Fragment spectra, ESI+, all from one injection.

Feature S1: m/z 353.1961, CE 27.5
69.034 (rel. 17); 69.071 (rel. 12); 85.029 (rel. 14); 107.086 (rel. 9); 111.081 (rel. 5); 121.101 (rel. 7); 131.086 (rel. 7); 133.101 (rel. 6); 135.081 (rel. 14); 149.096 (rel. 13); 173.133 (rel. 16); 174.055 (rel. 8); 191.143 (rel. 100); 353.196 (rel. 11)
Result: Ion formula C19H29O6+; adduct and structure open. (p = 0.99).
Peak formulas, by exact mass: 69.034 C4H5O+ | 69.071 C5H9+ | 85.029 C4H5O2+ | 107.086 C8H11+ | 111.081 C7H11O+ | 121.101 C9H13+ | 131.086 C10H11+ | 133.101 C10H13+ | 135.081 C9H11O+ | 149.096 C10H13O+ | 173.133 C13H17+ loss of C6H12O6 | 191.143 C13H19O+ loss of C6H10O5 | 353.196 C19H29O6+ (precursor)

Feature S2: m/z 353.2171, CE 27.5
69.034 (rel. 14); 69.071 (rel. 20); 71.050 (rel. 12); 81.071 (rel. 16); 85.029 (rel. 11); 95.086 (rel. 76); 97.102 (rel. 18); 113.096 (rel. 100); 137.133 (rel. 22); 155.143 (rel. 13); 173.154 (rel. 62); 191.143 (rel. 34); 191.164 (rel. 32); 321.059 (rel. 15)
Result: Ion C16H33O8+, likely [M+H]+ of C16H32O8; structure open. Likely class: Fatty Acyls. (p = 0.98).
Peak formulas, by exact mass: 69.034 C4H5O+ | 69.071 C5H9+ | 71.050 C4H7O+ | 81.071 C6H9+ | 85.029 C4H5O2+ | 95.086 C7H11+ | 97.102 C7H13+ | 113.096 C7H13O+ | 137.133 C10H17+ | 155.143 C10H19O+ loss of C6H14O7 | 173.154 C10H21O2+ loss of C6H12O6 | 191.143 C13H19O+ loss of C3H14O7 | 191.164 C10H23O3+ loss of C6H10O5

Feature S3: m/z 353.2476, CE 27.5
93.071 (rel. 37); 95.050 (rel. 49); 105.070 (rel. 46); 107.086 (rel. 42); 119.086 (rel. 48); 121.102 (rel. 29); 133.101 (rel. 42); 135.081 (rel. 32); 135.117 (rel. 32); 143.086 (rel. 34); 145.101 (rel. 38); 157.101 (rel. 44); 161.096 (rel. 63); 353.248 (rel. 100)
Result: Ion formula C24H33O2+; adduct and structure open. (p = 1.00).
Peak formulas, by exact mass: 93.071 C7H9+ | 95.050 C6H7O+ | 105.070 C8H9+ | 107.086 C8H11+ | 119.086 C9H11+ | 121.102 C9H13+ | 133.101 C10H13+ | 135.081 C9H11O+ | 135.117 C10H15+ | 143.086 C11H11+ | 145.101 C11H13+ | 157.101 C12H13+ loss of C12H20O2 | 161.096 C11H13O+ loss of C13H20O | 353.248 C24H33O2+ (precursor)

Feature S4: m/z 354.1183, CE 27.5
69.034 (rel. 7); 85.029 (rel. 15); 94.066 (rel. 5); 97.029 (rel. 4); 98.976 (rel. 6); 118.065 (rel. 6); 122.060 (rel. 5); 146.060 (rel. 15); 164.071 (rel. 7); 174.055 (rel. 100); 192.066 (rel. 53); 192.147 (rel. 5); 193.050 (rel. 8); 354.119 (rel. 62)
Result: Ion formula C16H20NO8+; adduct and structure open. (p = 1.00).
Peak formulas, by exact mass: 69.034 C4H5O+ | 85.029 C4H5O2+ | 94.066 C6H8N+ | 97.029 C5H5O2+ | 118.065 C8H8N+ | 122.060 C7H8NO+ | 146.060 C9H8NO+ | 164.071 C9H10NO2+ loss of C7H10O6 | 174.055 C10H8NO2+ loss of C6H12O6 | 192.066 C10H10NO3+ loss of C6H10O5 | 193.050 C10H9O4+ loss of C6H11NO4 | 354.119 C16H20NO8+ (precursor)

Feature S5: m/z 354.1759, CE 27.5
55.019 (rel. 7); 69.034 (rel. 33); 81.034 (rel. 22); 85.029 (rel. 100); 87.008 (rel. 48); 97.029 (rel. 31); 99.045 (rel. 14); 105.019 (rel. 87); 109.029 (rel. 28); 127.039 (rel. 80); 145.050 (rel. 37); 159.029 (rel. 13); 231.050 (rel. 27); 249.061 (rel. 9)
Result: Ion C14H28NO9+, likely [M+NH4]+ of C14H24O9; structure open. Likely class: Fatty Acyls. (p = 0.98).
Candidates for C14H24O9 [M+NH4]+, with the chance of each: CC(C)CCOC1OC(COC(=O)CC(=O)O)C(O)C(O)C1O (in silico) 7% | CCCCCOC1OC(COC(=O)CC(=O)O)C(O)C(O)C1O (in silico) 5% | none of these 88%
Peak formulas, by exact mass: 55.019 C3H3O+ | 69.034 C4H5O+ | 81.034 C5H5O+ | 85.029 C4H5O2+ | 87.008 C3H3O3+ | 97.029 C5H5O2+ | 99.045 C5H7O2+ | 105.019 C3H5O4+ | 109.029 C6H5O2+ | 127.039 C6H7O3+ | 145.050 C6H9O4+ | 159.029 C6H7O5+ loss of C8H21NO4

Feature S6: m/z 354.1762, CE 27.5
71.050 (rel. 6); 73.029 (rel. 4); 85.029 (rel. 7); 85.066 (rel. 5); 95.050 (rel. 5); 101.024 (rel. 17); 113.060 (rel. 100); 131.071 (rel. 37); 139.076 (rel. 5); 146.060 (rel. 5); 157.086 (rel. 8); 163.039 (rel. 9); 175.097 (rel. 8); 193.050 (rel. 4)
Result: Ion C14H28NO9+, likely [M+NH4]+ of C14H24O9; structure open. (p = 0.93).
Peak formulas, by exact mass: 71.050 C4H7O+ | 85.029 C4H5O2+ | 85.066 C5H9O+ | 95.050 C6H7O+ | 101.024 C4H5O3+ | 113.060 C6H9O2+ | 131.071 C6H11O3+ | 139.076 C8H11O2+ | 157.086 C8H13O3+ loss of C6H15NO6 | 163.039 C9H7O3+ loss of C5H21NO6 | 175.097 C8H15O4+ loss of C6H13NO5

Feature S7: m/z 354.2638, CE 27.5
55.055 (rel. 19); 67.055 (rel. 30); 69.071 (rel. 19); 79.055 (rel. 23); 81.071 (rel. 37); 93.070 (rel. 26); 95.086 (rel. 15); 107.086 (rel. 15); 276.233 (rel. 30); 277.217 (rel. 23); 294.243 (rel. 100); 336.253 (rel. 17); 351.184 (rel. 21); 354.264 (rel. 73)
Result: Ion formula C20H36NO4+; adduct and structure open. (p = 1.00).
Peak formulas, by exact mass: 55.055 C4H7+ | 67.055 C5H7+ | 69.071 C5H9+ | 79.055 C6H7+ | 81.071 C6H9+ | 93.070 C7H9+ | 95.086 C7H11+ | 107.086 C8H11+ | 276.233 C18H30NO+ loss of C2H6O3 | 277.217 C18H29O2+ loss of C2H7NO2 | 294.243 C18H32NO2+ loss of C2H4O2 | 336.253 C20H34NO3+ loss of H2O | 354.264 C20H36NO4+ (precursor)

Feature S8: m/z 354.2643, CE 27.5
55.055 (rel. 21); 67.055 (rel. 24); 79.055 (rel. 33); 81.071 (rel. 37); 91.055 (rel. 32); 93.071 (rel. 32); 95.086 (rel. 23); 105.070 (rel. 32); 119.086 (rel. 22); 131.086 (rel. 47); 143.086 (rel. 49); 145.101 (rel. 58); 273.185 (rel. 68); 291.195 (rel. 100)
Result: Ion formula C20H36NO4+; adduct and structure open. (p = 1.00).
Peak formulas, by exact mass: 55.055 C4H7+ | 67.055 C5H7+ | 79.055 C6H7+ | 81.071 C6H9+ | 91.055 C7H7+ | 93.071 C7H9+ | 95.086 C7H11+ | 105.070 C8H9+ | 119.086 C9H11+ | 131.086 C10H11+ | 143.086 C11H11+ | 145.101 C11H13+ | 273.185 C18H25O2+ loss of C2H11NO2 | 291.195 C18H27O3+ loss of C2H9NO

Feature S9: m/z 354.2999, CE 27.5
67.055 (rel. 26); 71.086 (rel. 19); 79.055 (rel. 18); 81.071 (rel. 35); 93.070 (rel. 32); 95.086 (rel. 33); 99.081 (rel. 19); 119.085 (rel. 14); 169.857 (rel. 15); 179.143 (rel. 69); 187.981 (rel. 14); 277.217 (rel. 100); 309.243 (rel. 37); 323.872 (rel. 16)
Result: Ion formula C21H40NO3+; adduct and structure open. (p = 0.98).
Peak formulas, by exact mass: 67.055 C5H7+ | 71.086 C5H11+ | 79.055 C6H7+ | 81.071 C6H9+ | 93.070 C7H9+ | 95.086 C7H11+ | 99.081 C6H11O+ | 119.085 C9H11+ | 179.143 C12H19O+ loss of C9H21NO2 | 277.217 C18H29O2+ loss of C3H11NO | 309.243 C19H33O3+ loss of C2H7N

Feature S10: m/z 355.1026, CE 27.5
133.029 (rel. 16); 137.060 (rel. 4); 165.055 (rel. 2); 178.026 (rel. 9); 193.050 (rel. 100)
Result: Scopolin, C16H18O9, [M+H]+, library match (level 2). SMILES COc1cc2ccc(=O)oc2cc1OC1OC(CO)C(O)C(O)C1O Regioisomers cannot be ruled out by MS2. Compound class: Phenylpropanoids and polyketides / Coumarins and derivatives.
Peak formulas, by exact mass: 133.029 C8H5O2+ | 137.060 C8H9O2+ | 193.050 C10H9O4+ loss of C6H10O5

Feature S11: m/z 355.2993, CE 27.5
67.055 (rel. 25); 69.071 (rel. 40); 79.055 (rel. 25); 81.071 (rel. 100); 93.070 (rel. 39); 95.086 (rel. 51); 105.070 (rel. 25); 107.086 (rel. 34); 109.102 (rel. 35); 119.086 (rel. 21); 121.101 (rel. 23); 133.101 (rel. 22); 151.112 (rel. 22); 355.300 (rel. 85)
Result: Ion formula C25H39O+; adduct and structure open. (p = 0.97).
Peak formulas, by exact mass: 67.055 C5H7+ | 69.071 C5H9+ | 79.055 C6H7+ | 81.071 C6H9+ | 93.070 C7H9+ | 95.086 C7H11+ | 105.070 C8H9+ | 107.086 C8H11+ | 109.102 C8H13+ | 119.086 C9H11+ | 121.101 C9H13+ | 133.101 C10H13+ | 151.112 C10H15O+ | 355.300 C25H39O+ (precursor)

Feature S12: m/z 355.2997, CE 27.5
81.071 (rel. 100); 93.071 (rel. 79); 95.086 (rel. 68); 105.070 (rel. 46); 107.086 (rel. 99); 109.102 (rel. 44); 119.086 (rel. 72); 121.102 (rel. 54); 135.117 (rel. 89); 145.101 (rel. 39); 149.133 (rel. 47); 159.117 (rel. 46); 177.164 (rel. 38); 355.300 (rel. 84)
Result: Ion formula C25H39O+; adduct and structure open. (p = 0.99).
Peak formulas, by exact mass: 81.071 C6H9+ | 93.071 C7H9+ | 95.086 C7H11+ | 105.070 C8H9+ | 107.086 C8H11+ | 109.102 C8H13+ | 119.086 C9H11+ | 121.102 C9H13+ | 135.117 C10H15+ | 145.101 C11H13+ | 149.133 C11H17+ | 159.117 C12H15+ loss of C13H24O | 177.164 C13H21+ loss of C12H18O | 355.300 C25H39O+ (precursor)

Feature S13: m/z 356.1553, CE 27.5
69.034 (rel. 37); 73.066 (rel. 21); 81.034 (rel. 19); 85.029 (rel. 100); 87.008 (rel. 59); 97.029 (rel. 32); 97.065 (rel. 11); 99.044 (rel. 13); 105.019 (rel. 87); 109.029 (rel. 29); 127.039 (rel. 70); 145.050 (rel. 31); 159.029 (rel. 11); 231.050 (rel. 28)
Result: Ion C13H26NO10+, likely [M+NH4]+ of C13H22O10; structure open. (p = 0.99).
Peak formulas, by exact mass: 69.034 C4H5O+ | 73.066 C4H9O+ | 81.034 C5H5O+ | 85.029 C4H5O2+ | 87.008 C3H3O3+ | 97.029 C5H5O2+ | 97.065 C6H9O+ | 99.044 C5H7O2+ | 105.019 C3H5O4+ | 109.029 C6H5O2+ | 127.039 C6H7O3+ | 145.050 C6H9O4+ | 159.029 C6H7O5+ loss of C7H19NO5

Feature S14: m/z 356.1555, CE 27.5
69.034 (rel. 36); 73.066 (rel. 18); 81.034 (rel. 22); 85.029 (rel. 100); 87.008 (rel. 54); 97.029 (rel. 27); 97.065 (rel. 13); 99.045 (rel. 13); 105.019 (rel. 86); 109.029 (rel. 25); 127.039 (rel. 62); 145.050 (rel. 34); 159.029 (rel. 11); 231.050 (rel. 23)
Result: Ion C13H26NO10+, likely [M+NH4]+ of C13H22O10; structure open. (p = 0.99).
Peak formulas, by exact mass: 69.034 C4H5O+ | 73.066 C4H9O+ | 81.034 C5H5O+ | 85.029 C4H5O2+ | 87.008 C3H3O3+ | 97.029 C5H5O2+ | 97.065 C6H9O+ | 99.045 C5H7O2+ | 105.019 C3H5O4+ | 109.029 C6H5O2+ | 127.039 C6H7O3+ | 145.050 C6H9O4+ | 159.029 C6H7O5+ loss of C7H19NO5

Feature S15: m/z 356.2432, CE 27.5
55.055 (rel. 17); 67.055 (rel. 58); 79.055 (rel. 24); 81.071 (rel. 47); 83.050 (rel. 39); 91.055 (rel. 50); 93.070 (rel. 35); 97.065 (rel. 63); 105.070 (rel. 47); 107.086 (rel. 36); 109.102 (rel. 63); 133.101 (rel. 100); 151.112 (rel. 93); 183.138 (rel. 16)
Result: Ion C19H34NO5+, likely [M+NH4]+ of C19H30O5; structure open. (p = 0.97).
Peak formulas, by exact mass: 55.055 C4H7+ | 67.055 C5H7+ | 79.055 C6H7+ | 81.071 C6H9+ | 83.050 C5H7O+ | 91.055 C7H7+ | 93.070 C7H9+ | 97.065 C6H9O+ | 105.070 C8H9+ | 107.086 C8H11+ | 109.102 C8H13+ | 133.101 C10H13+ | 151.112 C10H15O+ | 183.138 C11H19O2+ loss of C8H15NO3

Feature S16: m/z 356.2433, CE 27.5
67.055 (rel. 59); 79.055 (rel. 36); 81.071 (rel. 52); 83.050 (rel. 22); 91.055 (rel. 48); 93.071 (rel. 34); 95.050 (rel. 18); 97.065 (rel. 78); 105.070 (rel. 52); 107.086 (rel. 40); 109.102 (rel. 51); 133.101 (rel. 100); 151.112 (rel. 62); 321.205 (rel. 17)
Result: Ion C19H34NO5+, likely [M+NH4]+ of C19H30O5; structure open. (p = 0.97).
Peak formulas, by exact mass: 67.055 C5H7+ | 79.055 C6H7+ | 81.071 C6H9+ | 83.050 C5H7O+ | 91.055 C7H7+ | 93.071 C7H9+ | 95.050 C6H7O+ | 97.065 C6H9O+ | 105.070 C8H9+ | 107.086 C8H11+ | 109.102 C8H13+ | 133.101 C10H13+ | 151.112 C10H15O+

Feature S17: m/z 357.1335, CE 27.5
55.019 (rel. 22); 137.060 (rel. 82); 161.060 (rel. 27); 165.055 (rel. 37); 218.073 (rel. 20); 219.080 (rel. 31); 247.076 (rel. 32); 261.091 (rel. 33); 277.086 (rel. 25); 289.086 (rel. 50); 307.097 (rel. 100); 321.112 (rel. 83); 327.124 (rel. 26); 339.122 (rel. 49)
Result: Ion formula C20H21O6+; adduct and structure open. (p = 1.00).
Peak formulas, by exact mass: 55.019 C3H3O+ | 137.060 C8H9O2+ | 161.060 C10H9O2+ loss of C10H12O4 | 165.055 C9H9O3+ loss of C11H12O3 | 218.073 C16H10O+• | 219.080 C16H11O+ loss of C4H10O5 | 247.076 C17H11O2+ loss of C3H10O4 | 261.091 C18H13O2+ loss of C2H8O4 | 277.086 C18H13O3+ loss of C2H8O3 | 289.086 C19H13O3+ loss of CH8O3 | 307.097 C19H15O4+ loss of CH6O2 | 321.112 C20H17O4+ loss of 2 H2O | 327.124 C19H19O5+ loss of CH2O | 339.122 C20H19O5+ loss of H2O

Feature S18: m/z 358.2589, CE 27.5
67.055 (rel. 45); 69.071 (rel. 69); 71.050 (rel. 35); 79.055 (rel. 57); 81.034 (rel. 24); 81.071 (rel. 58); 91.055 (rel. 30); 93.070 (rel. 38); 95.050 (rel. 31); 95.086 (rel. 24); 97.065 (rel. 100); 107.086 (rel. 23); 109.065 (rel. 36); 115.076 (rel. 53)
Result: Ion C19H36NO5+, likely [M+NH4]+ of C19H32O5; structure open. (p = 0.98).
Peak formulas, by exact mass: 67.055 C5H7+ | 69.071 C5H9+ | 71.050 C4H7O+ | 79.055 C6H7+ | 81.034 C5H5O+ | 81.071 C6H9+ | 91.055 C7H7+ | 93.070 C7H9+ | 95.050 C6H7O+ | 95.086 C7H11+ | 97.065 C6H9O+ | 107.086 C8H11+ | 109.065 C7H9O+ | 115.076 C6H11O2+

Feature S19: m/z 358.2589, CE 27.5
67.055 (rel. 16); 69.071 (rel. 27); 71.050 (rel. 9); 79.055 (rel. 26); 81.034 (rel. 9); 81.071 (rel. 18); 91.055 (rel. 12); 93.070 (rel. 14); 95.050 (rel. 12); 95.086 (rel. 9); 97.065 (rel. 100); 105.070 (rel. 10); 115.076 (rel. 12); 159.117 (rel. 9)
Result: Ion C19H36NO5+, likely [M+NH4]+ of C19H32O5; structure open. (p = 0.98).
Peak formulas, by exact mass: 67.055 C5H7+ | 69.071 C5H9+ | 71.050 C4H7O+ | 79.055 C6H7+ | 81.034 C5H5O+ | 81.071 C6H9+ | 91.055 C7H7+ | 93.070 C7H9+ | 95.050 C6H7O+ | 95.086 C7H11+ | 97.065 C6H9O+ | 105.070 C8H9+ | 115.076 C6H11O2+ | 159.117 C12H15+ loss of C7H21NO5

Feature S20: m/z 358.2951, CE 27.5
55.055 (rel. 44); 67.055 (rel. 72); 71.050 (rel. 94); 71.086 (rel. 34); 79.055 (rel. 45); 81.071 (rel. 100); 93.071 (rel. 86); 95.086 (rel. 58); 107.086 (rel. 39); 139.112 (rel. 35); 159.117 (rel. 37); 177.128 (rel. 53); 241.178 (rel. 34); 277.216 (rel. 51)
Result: Ion formula C20H40NO4+; adduct and structure open. (p = 0.99).
Peak formulas, by exact mass: 55.055 C4H7+ | 67.055 C5H7+ | 71.050 C4H7O+ | 71.086 C5H11+ | 79.055 C6H7+ | 81.071 C6H9+ | 93.071 C7H9+ | 95.086 C7H11+ | 107.086 C8H11+ | 139.112 C9H15O+ | 159.117 C12H15+ loss of C8H25NO4 | 177.128 C12H17O+ loss of C8H23NO3 | 277.216 C18H29O2+ loss of C2H11NO2

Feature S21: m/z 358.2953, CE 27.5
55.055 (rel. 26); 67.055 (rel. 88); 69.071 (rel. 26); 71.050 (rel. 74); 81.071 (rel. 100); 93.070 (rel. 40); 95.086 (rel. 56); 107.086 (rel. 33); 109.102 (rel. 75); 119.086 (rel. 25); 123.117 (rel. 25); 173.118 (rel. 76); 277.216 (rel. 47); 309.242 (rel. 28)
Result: Ion formula C20H40NO4+; adduct and structure open. (p = 0.99).
Peak formulas, by exact mass: 55.055 C4H7+ | 67.055 C5H7+ | 69.071 C5H9+ | 71.050 C4H7O+ | 81.071 C6H9+ | 93.070 C7H9+ | 95.086 C7H11+ | 107.086 C8H11+ | 109.102 C8H13+ | 119.086 C9H11+ | 123.117 C9H15+ | 173.118 C9H17O3+ loss of C11H23NO | 277.216 C18H29O2+ loss of C2H11NO2 | 309.242 C19H33O3+ loss of CH7NO

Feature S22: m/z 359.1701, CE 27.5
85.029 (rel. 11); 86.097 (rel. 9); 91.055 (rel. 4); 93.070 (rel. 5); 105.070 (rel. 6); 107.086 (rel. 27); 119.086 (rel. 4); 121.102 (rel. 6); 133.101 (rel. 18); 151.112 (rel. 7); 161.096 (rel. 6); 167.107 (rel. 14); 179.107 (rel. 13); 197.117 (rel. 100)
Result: Ion C17H27O8+, likely [M+H]+ of C17H26O8; structure open. (p = 0.98).
Peak formulas, by exact mass: 85.029 C4H5O2+ | 93.070 C7H9+ | 105.070 C8H9+ | 107.086 C8H11+ | 119.086 C9H11+ | 121.102 C9H13+ | 133.101 C10H13+ | 151.112 C10H15O+ | 161.096 C11H13O+ loss of C6H14O7 | 167.107 C10H15O2+ loss of C7H12O6 | 179.107 C11H15O2+ loss of C6H12O6 | 197.117 C11H17O3+ loss of C6H10O5

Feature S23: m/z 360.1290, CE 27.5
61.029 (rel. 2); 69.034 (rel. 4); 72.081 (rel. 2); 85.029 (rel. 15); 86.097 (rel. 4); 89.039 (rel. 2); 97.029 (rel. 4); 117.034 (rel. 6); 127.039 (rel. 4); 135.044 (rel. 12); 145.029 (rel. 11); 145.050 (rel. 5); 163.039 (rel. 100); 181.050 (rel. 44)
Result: Glucocaffeic acid, O=C(O)C=Cc1ccc(OC2OC(CO)C(O)C(O)C2O)c(O)c1 or a close isomer (C15H18O9, [M+NH4]+). Likely class: Organooxygen compounds. (p = 0.92).
Candidates for C15H18O9 [M+NH4]+, with the chance of each: Glucocaffeic acid, O=C(O)C=Cc1ccc(OC2OC(CO)C(O)C(O)C2O)c(O)c1 22% | Caffeic acid 3-glucoside, O=C(O)C=Cc1ccc(O)c(OC2OC(CO)C(O)C(O)C2O)c1 21% | Caffeic acid hexoside, O=C(C=Cc1ccc(O)c(O)c1)OC1OC(CO)C(O)C(O)C1O 11% | none of these 46%
Peak formulas, by exact mass: 69.034 C4H5O+ | 85.029 C4H5O2+ | 97.029 C5H5O2+ | 117.034 C8H5O+ | 135.044 C8H7O2+ | 145.029 C9H5O2+ | 145.050 C6H9O4+ | 163.039 C9H7O3+ loss of C6H15NO6 | 181.050 C9H9O4+ loss of C6H13NO5

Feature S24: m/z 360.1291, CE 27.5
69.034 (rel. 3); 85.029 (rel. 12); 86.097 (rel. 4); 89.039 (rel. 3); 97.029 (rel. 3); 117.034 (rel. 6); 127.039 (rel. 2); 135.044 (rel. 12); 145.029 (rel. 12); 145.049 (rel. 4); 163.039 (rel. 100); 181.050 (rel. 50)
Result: Glucocaffeic acid, O=C(O)C=Cc1ccc(OC2OC(CO)C(O)C(O)C2O)c(O)c1 or a close isomer (C15H18O9, [M+NH4]+). Likely class: Organooxygen compounds. (p = 0.92).
Candidates for C15H18O9 [M+NH4]+, with the chance of each: Glucocaffeic acid, O=C(O)C=Cc1ccc(OC2OC(CO)C(O)C(O)C2O)c(O)c1 22% | Caffeic acid 3-glucoside, O=C(O)C=Cc1ccc(O)c(OC2OC(CO)C(O)C(O)C2O)c1 21% | Caffeic acid hexoside, O=C(C=Cc1ccc(O)c(O)c1)OC1OC(CO)C(O)C(O)C1O 11% | none of these 46%
Peak formulas, by exact mass: 85.029 C4H5O2+ | 117.034 C8H5O+ | 135.044 C8H7O2+ | 145.029 C9H5O2+ | 163.039 C9H7O3+ loss of C6H15NO6 | 181.050 C9H9O4+ loss of C6H13NO5

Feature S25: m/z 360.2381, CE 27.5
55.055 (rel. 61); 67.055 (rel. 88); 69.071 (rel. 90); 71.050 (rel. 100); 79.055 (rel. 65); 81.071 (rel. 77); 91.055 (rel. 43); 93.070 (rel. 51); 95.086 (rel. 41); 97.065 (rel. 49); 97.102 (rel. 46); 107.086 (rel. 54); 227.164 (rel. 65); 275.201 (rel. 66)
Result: Ion C18H34NO6+, likely [M+NH4]+ of C18H30O6; structure open. (p = 0.94).
Peak formulas, by exact mass: 55.055 C4H7+ | 67.055 C5H7+ | 69.071 C5H9+ | 71.050 C4H7O+ | 79.055 C6H7+ | 81.071 C6H9+ | 91.055 C7H7+ | 93.070 C7H9+ | 95.086 C7H11+ | 97.065 C6H9O+ | 97.102 C7H13+ | 107.086 C8H11+ | 227.164 C13H23O3+ loss of C5H11NO3

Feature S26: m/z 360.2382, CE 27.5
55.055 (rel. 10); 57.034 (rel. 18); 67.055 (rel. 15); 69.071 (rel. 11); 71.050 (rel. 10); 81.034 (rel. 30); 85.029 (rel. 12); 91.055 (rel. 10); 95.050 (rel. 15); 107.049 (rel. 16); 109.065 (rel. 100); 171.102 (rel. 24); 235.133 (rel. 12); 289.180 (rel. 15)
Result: Ion C18H34NO6+, likely [M+NH4]+ of C18H30O6; structure open. (p = 0.97).
Peak formulas, by exact mass: 55.055 C4H7+ | 57.034 C3H5O+ | 67.055 C5H7+ | 69.071 C5H9+ | 71.050 C4H7O+ | 81.034 C5H5O+ | 85.029 C4H5O2+ | 91.055 C7H7+ | 95.050 C6H7O+ | 107.049 C7H7O+ | 109.065 C7H9O+ | 171.102 C9H15O3+ loss of C9H19NO3 | 289.180 C18H25O3+ loss of H9NO3

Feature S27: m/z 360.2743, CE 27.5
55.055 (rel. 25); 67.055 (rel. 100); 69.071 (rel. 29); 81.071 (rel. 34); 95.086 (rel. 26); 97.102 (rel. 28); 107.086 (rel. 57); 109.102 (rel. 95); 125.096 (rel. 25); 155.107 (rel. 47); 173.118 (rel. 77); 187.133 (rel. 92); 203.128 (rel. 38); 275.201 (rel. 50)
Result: Ion C19H38NO5+, likely [M+NH4]+ of C19H34O5; structure open. Likely class: Fatty Acyls. (p = 0.96).
Peak formulas, by exact mass: 55.055 C4H7+ | 67.055 C5H7+ | 69.071 C5H9+ | 81.071 C6H9+ | 95.086 C7H11+ | 97.102 C7H13+ | 107.086 C8H11+ | 109.102 C8H13+ | 125.096 C8H13O+ | 155.107 C9H15O2+ | 173.118 C9H17O3+ loss of C10H21NO2 | 187.133 C10H19O3+ loss of C9H19NO2 | 203.128 C10H19O4+ loss of C9H19NO | 275.201 C18H27O2+ loss of CH11NO3

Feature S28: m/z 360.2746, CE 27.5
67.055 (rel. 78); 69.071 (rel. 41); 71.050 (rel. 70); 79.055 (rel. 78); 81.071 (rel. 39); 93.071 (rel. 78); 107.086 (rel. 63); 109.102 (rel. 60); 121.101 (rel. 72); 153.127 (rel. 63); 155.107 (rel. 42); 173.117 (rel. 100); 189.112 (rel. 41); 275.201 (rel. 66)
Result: Ion C19H38NO5+, likely [M+NH4]+ of C19H34O5; structure open. Likely class: Fatty Acyls. (p = 0.96).
Peak formulas, by exact mass: 67.055 C5H7+ | 69.071 C5H9+ | 71.050 C4H7O+ | 79.055 C6H7+ | 81.071 C6H9+ | 93.071 C7H9+ | 107.086 C8H11+ | 109.102 C8H13+ | 121.101 C9H13+ | 153.127 C10H17O+ | 155.107 C9H15O2+ | 173.117 C9H17O3+ loss of C10H21NO2 | 189.112 C9H17O4+ loss of C10H21NO | 275.201 C18H27O2+ loss of CH11NO3

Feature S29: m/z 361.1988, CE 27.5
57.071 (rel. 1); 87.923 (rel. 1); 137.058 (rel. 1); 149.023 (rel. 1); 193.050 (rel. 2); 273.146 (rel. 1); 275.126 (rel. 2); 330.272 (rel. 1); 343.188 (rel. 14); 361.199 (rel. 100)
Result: Ion C19H30NaO5+, likely [M+Na]+ of C19H30O5; structure open. (p = 0.93).
Candidates for C19H30O5 [M+Na]+, with the chance of each: CCC(=O)C1=C(O)C(O)(C(O)CCC(C)C)C(CC=C(C)C)C1=O 24% | none of these 76%
Peak formulas, by exact mass: 57.071 C4H9+ | 137.058 C6H10NaO2+ | 149.023 C8H5O3+ | 193.050 C10H9O4+ loss of C9H21NaO | 273.146 C15H22NaO3+ loss of C4H8O2 | 275.126 C14H20NaO4+ loss of C5H10O | 343.188 C19H28NaO4+ loss of H2O | 361.199 C19H30NaO5+ (precursor)

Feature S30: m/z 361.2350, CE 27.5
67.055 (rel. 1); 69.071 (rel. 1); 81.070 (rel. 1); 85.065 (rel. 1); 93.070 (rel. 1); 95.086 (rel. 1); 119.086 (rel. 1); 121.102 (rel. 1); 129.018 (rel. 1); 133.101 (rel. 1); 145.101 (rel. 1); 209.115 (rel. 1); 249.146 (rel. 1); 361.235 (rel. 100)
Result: Ion C20H34NaO4+, likely [M+Na]+ of C20H34O4; structure open. (p = 0.97).
Candidates for C20H34O4 [M+Na]+, with the chance of each: dec-9-enoyl dec-9-eneperoxoate, C=CCCCCCCCC(=O)OOC(=O)CCCCCCCC=C 6% | Hueafuranoid C, C=CC(C)(O)CC=CC1(C)CCC(C(C)(O)CC(=O)CC(C)C)O1 4% | 11-Deoxy-PGE1, CCCCCC(O)C=CC1CCC(=O)C1CCCCCCC(=O)O 3% | none of these 87%
Peak formulas, by exact mass: 67.055 C5H7+ | 69.071 C5H9+ | 81.070 C6H9+ | 85.065 C5H9O+ | 93.070 C7H9+ | 95.086 C7H11+ | 119.086 C9H11+ | 121.102 C9H13+ | 129.018 C5H5O4+ | 133.101 C10H13+ | 145.101 C11H13+ | 209.115 C10H18NaO3+ loss of C10H16O | 249.146 C13H22NaO3+ loss of C7H12O | 361.235 C20H34NaO4+ (precursor)

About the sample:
Source given for the study: Calystegia hederacea
Acquired on: Q Exactive
Dataset: Reference metabolome of Calystegia hederacea, several tissues, redundant spectra removed
